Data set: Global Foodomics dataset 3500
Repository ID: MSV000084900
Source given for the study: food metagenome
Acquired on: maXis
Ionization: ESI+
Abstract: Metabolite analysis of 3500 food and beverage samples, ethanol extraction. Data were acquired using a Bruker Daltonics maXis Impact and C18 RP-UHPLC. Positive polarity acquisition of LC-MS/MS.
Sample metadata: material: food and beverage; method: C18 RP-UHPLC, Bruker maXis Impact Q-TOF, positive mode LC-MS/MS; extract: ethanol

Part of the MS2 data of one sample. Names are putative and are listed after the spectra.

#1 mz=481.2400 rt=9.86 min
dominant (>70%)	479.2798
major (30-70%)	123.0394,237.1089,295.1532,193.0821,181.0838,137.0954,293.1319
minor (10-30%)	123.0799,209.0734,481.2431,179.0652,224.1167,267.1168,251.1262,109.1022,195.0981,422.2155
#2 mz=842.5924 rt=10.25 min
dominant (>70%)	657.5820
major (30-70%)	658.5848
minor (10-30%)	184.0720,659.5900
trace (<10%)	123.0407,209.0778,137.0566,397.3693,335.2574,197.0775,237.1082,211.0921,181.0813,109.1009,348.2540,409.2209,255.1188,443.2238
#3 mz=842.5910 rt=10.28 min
dominant (>70%)	657.5822
major (30-70%)	658.5844 [C39H81NO4P+ (loss of C7H4O6)]
minor (10-30%)	184.0726,659.5892
trace (<10%)	123.0402,397.3691,121.1010 [C9H13+],197.0782 [C10H13O4+],335.2549 [C21H35O3+],137.0553,267.1214 [C14H19O5+],348.2550,237.1073 [C13H17O4+],195.0997,193.0826,253.1041,209.0773,211.0945
#4 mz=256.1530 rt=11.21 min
dominant (>70%)	137.0953 [C9H13O+ (loss of C4H9NO3)]
minor (10-30%)	139.0741 [C8H11O2+ (loss of C5H11NO2)],179.1077,123.0793 [C8H11O+ (loss of C5H11NO3)],109.0998 [C8H13+ (loss of C5H9NO4)],97.0634 [C6H9O+ (loss of C7H13NO3)],95.0844 [C7H11+ (loss of C6H11NO4)],122.0702
trace (<10%)	98.0595 [C5H8NO+ (loss of C8H14O3)],111.0787 [C7H11O+ (loss of C6H11NO3)],99.0433 [C5H7O2+ (loss of C8H15NO2)],138.0981,180.1067,161.0939 [C11H13O+ (loss of C2H9NO3)],111.0432 [C6H7O2+ (loss of C7H15NO2)],109.0633 [C7H9O+ (loss of C6H13NO3)],93.0688 [C7H9+ (loss of C6H13NO4)],119.0845 [C9H11+ (loss of C4H11NO4)]
#5 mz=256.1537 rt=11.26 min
dominant (>70%)	137.0947 [C9H13O+ (loss of C4H9NO3)]
minor (10-30%)	139.0737 [C8H11O2+ (loss of C5H11NO2)],123.0789 [C8H11O+ (loss of C5H11NO3)],109.1007 [C8H13+ (loss of C5H9NO4)],95.0856 [C7H11+ (loss of C6H11NO4)],138.0969
trace (<10%)	119.0841 [C9H11+ (loss of C4H11NO4)],179.1055 [C11H15O2+ (loss of C2H7NO2)],122.0702,97.0628 [C6H9O+ (loss of C7H13NO3)],109.0633 [C7H9O+ (loss of C6H13NO3)],111.0425 [C6H7O2+ (loss of C7H15NO2)],149.0948 [C10H13O+ (loss of C3H9NO3)],98.0583 [C5H8NO+ (loss of C8H14O3)],180.1007 [C10H14NO2+ (loss of C3H8O2)],91.0516 [C7H7+ (loss of C6H15NO4)],100.0757 [C5H10NO+ (loss of C8H12O3)],107.0850 [C8H11+ (loss of C5H11NO4)]
#6 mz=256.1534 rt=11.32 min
dominant (>70%)	137.0948 [C9H13O+ (loss of C4H9NO3)]
minor (10-30%)	139.0742 [C8H11O2+ (loss of C5H11NO2)],123.0794 [C8H11O+ (loss of C5H11NO3)],179.1051 [C11H15O2+ (loss of C2H7NO2)],109.0990 [C8H13+ (loss of C5H9NO4)],138.0993,95.0845 [C7H11+ (loss of C6H11NO4)],97.0636 [C6H9O+ (loss of C7H13NO3)]
trace (<10%)	111.0790 [C7H11O+ (loss of C6H11NO3)],122.0729,125.0952 [C8H13O+ (loss of C5H9NO3)],121.0993 [C9H13+ (loss of C4H9NO4)],98.0595 [C5H8NO+ (loss of C8H14O3)],109.0631 [C7H9O+ (loss of C6H13NO3)],99.0423 [C5H7O2+ (loss of C8H15NO2)],107.0860 [C8H11+ (loss of C5H11NO4)],133.1001 [C10H13+ (loss of C3H9NO4)],149.0941 [C10H13O+ (loss of C3H9NO3)]
#7 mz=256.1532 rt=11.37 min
dominant (>70%)	137.0948 [C9H13O+ (loss of C4H9NO3)]
minor (10-30%)	123.0796 [C8H11O+ (loss of C5H11NO3)],179.1047 [C11H15O2+ (loss of C2H7NO2)],109.1005 [C8H13+ (loss of C5H9NO4)],139.0732 [C8H11O2+ (loss of C5H11NO2)],95.0848 [C7H11+ (loss of C6H11NO4)],109.0640 [C7H9O+ (loss of C6H13NO3)],105.0690 [C8H9+ (loss of C5H13NO4)]
trace (<10%)	111.0434 [C6H7O2+ (loss of C7H15NO2)],97.0644 [C6H9O+ (loss of C7H13NO3)],107.0857 [C8H11+ (loss of C5H11NO4)],122.0706,111.0793 [C7H11O+ (loss of C6H11NO3)],149.0940 [C10H13O+ (loss of C3H9NO3)],98.0585 [C5H8NO+ (loss of C8H14O3)],119.0866,138.0956,133.0998 [C10H13+ (loss of C3H9NO4)]
#8 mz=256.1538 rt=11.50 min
dominant (>70%)	137.0951 [C9H13O+ (loss of C4H9NO3)]
major (30-70%)	179.1055 [C11H15O2+ (loss of C2H7NO2)]
minor (10-30%)	123.0785 [C8H11O+ (loss of C5H11NO3)],139.0757 [C8H11O2+ (loss of C5H11NO2)],109.0997 [C8H13+ (loss of C5H9NO4)],95.0852 [C7H11+ (loss of C6H11NO4)],138.0963
trace (<10%)	111.0788 [C7H11O+ (loss of C6H11NO3)],99.0425 [C5H7O2+ (loss of C8H15NO2)],124.0834,177.0912 [C11H13O2+ (loss of C2H9NO2)],97.0643 [C6H9O+ (loss of C7H13NO3)],121.1002 [C9H13+ (loss of C4H9NO4)],151.1104 [C10H15O+ (loss of C3H7NO3)],135.1164 [C10H15+ (loss of C3H7NO4)],256.1526 [precursor],122.0697,100.0757 [C5H10NO+ (loss of C8H12O3)]
#9 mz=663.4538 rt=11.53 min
dominant (>70%)	495.2659 [C30H40O4P+ (loss of C12H24)]
major (30-70%)	551.3288 [C34H48O4P+ (loss of C8H16)],607.3897 [C38H56O4P+ (loss of C4H8)],439.2042 [C26H32O4P+],496.2694
minor (10-30%)	552.3326,608.3953,663.4534 [precursor]
trace (<10%)	383.1408 [C22H24O4P+],440.2073,123.0398,497.2693,197.0769,553.3339,137.0580,329.1556,255.1187,323.1446
#10 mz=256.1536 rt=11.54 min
dominant (>70%)	137.0943 [C9H13O+ (loss of C4H9NO3)]
major (30-70%)	139.0744 [C8H11O2+ (loss of C5H11NO2)]
minor (10-30%)	109.1004 [C8H13+ (loss of C5H9NO4)],123.0792 [C8H11O+ (loss of C5H11NO3)],179.1058 [C11H15O2+ (loss of C2H7NO2)],97.0640 [C6H9O+ (loss of C7H13NO3)],121.1009 [C9H13+ (loss of C4H9NO4)],95.0834 [C7H11+ (loss of C6H11NO4)],122.0720,99.0443 [C5H7O2+ (loss of C8H15NO2)],98.0595 [C5H8NO+ (loss of C8H14O3)]
trace (<10%)	105.0684 [C8H9+ (loss of C5H13NO4)],109.0645 [C7H9O+ (loss of C6H13NO3)],256.1556,138.0949,81.0709 [C6H9+ (loss of C7H13NO4)],119.0858 [C9H11+ (loss of C4H11NO4)],122.0965 [C8H12N+ (loss of C5H10O4)]
#11 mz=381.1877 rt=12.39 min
dominant (>70%)	209.0780,123.0411
major (30-70%)	121.0612 [C6H10NaO+],381.1890 [precursor],193.0834,237.1069 [C11H18NaO4+ (loss of C7H12O3)],179.0649 [C8H12NaO3+],195.0981,223.0928,321.1322,181.0822
minor (10-30%)	379.1694,323.1464,137.0569,163.0719 [C8H12NaO2+],251.1222 [C12H20NaO4+ (loss of C6H10O3)],295.1501,249.1099 [C12H18NaO4+ (loss of C6H12O3)]
#12 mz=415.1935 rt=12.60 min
dominant (>70%)	209.0785,123.0403
major (30-70%)	223.0917 [C10H16NaO4+ (loss of C8H16O5)],197.0762 [C8H14NaO4+],255.1185
minor (10-30%)	121.0603 [C6H10NaO+],137.0559,237.1077 [C11H18NaO4+ (loss of C7H14O5)],267.1188 [C12H20NaO5+ (loss of C6H12O4)],415.1967,181.0822,193.0795 [C9H14NaO3+],413.2909,123.0778,210.0773,251.0849 [C11H16NaO5+ (loss of C7H16O4)],283.1169,253.1040 [C11H18NaO5+ (loss of C7H14O4)]
#13 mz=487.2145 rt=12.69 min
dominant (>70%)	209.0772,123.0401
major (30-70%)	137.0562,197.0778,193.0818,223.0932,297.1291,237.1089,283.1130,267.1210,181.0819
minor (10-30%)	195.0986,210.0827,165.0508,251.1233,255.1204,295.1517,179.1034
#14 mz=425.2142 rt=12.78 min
dominant (>70%)	237.1083,123.0401
major (30-70%)	179.0661 [C8H12NaO3+],209.0779,193.0804 [C9H14NaO3+],425.2121 [precursor],295.1487,235.1285,181.0815 [C8H14NaO3+],195.0973 [C9H16NaO3+]
minor (10-30%)	177.0874,121.0605 [C6H10NaO+],223.0945,221.1135,197.0790 [C10H13O4+],235.0918 [C11H16NaO4+ (loss of C9H18O4)],163.0718 [C8H12NaO2+],423.1974
#15 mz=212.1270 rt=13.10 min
dominant (>70%)	110.0958 [C7H12N+ (loss of C4H6O3)]
major (30-70%)	152.1042 [C9H14NO+ (loss of C2H4O2)],96.0799 [C6H10N+ (loss of C5H8O3)],111.0788 [C7H11O+ (loss of C4H7NO2)],137.0950 [C9H13O+ (loss of C2H5NO2)]
minor (10-30%)	112.0743 [C6H10NO+ (loss of C5H8O2)],91.0532 [C7H7+ (loss of C4H11NO3)],93.0693 [C7H9+ (loss of C4H9NO3)],95.0473 [C6H7O+ (loss of C5H11NO2)],212.1275 [precursor],153.0890 [C9H13O2+ (loss of C2H5NO)],125.0930,128.1075 [C7H14NO+ (loss of C4H4O2)]
trace (<10%)	123.0789 [C8H11O+ (loss of C3H7NO2)],83.0845 [C6H11+ (loss of C5H7NO3)],113.0582 [C6H9O2+ (loss of C5H9NO)],122.0979,124.0785
#16 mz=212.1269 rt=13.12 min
dominant (>70%)	110.0952 [C7H12N+ (loss of C4H6O3)]
major (30-70%)	111.0794 [C7H11O+ (loss of C4H7NO2)],96.0800 [C6H10N+ (loss of C5H8O3)],152.1061 [C9H14NO+ (loss of C2H4O2)],112.0753 [C6H10NO+ (loss of C5H8O2)],93.0694 [C7H9+ (loss of C4H9NO3)]
minor (10-30%)	137.0963 [C9H13O+ (loss of C2H5NO2)],212.1268 [precursor],95.0733,94.0636 [C6H8N+ (loss of C5H10O3)],135.0779 [C9H11O+ (loss of C2H7NO2)],153.0911 [C9H13O2+ (loss of C2H5NO)],95.0490 [C6H7O+ (loss of C5H11NO2)],91.0543 [C7H7+ (loss of C4H11NO3)],138.0898 [C8H12NO+ (loss of C3H6O2)]
trace (<10%)	98.0591 [C5H8NO+ (loss of C6H10O2)],70.0638 [C4H8N+ (loss of C7H10O3)],109.0404
#17 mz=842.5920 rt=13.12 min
dominant (>70%)	657.5822
major (30-70%)	658.5859
minor (10-30%)	659.5882
trace (<10%)	348.2526 [C21H34NO3+],335.2576,397.3679,121.1007,261.2224,660.5911

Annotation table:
1 (481.2400): No annotation.
2 (842.5924): Level 3: PS 40:3 | C46H84NO10P | [M+H]+.
3 (842.5910): Level 3: PS 40:3 | C46H84NO10P | [M+H]+. Only the total of carbons and double bonds is known.
4 (256.1530): Ion formula C13H22NO4+; adduct and structure open. Confidence 0.97.
5 (256.1537): Ion formula C13H22NO4+; adduct and structure open. Confidence 0.97.
6 (256.1534): Ion formula C13H22NO4+; adduct and structure open.
7 (256.1532): Ion formula C13H22NO4+; adduct and structure open. Confidence 0.97.
8 (256.1538): Ion formula C13H22NO4+; adduct and structure open.
9 (663.4538): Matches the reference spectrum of Tris(2,4-di-tert-butylphenyl)phosphate. Formula C42H63O4P, ion [M+H]+, structure CC(C)(C)c1ccc(OP(=O)(Oc2ccc(C(C)(C)C)cc2C(C)(C)C)Oc2ccc(C(C)(C)C)cc2C(C)(C)C)c(C(C)(C)C)c1. Isomers are not excluded.
10 (256.1536): Ion formula C13H22NO4+; adduct and structure open. Confidence 0.97.
11 (381.1877): Likely formula C18H30O7 ([M+Na]+, ion C18H30NaO7+). Confidence 0.92.
12 (415.1935): Ion formula C18H32NaO9+; adduct and structure open. This ion alone may not settle the call.
13 (487.2145): Not annotated.
14 (425.2142): Likely formula C20H34O8 ([M+Na]+, ion C20H34NaO8+).
15 (212.1270): Ion formula C11H18NO3+; adduct and structure open.
16 (212.1269): Ion formula C11H18NO3+; adduct and structure open.
17 (842.5920): Lipid: PS 40:3 (C46H84NO10P, [M+H]+). Only the total of carbons and double bonds is known.
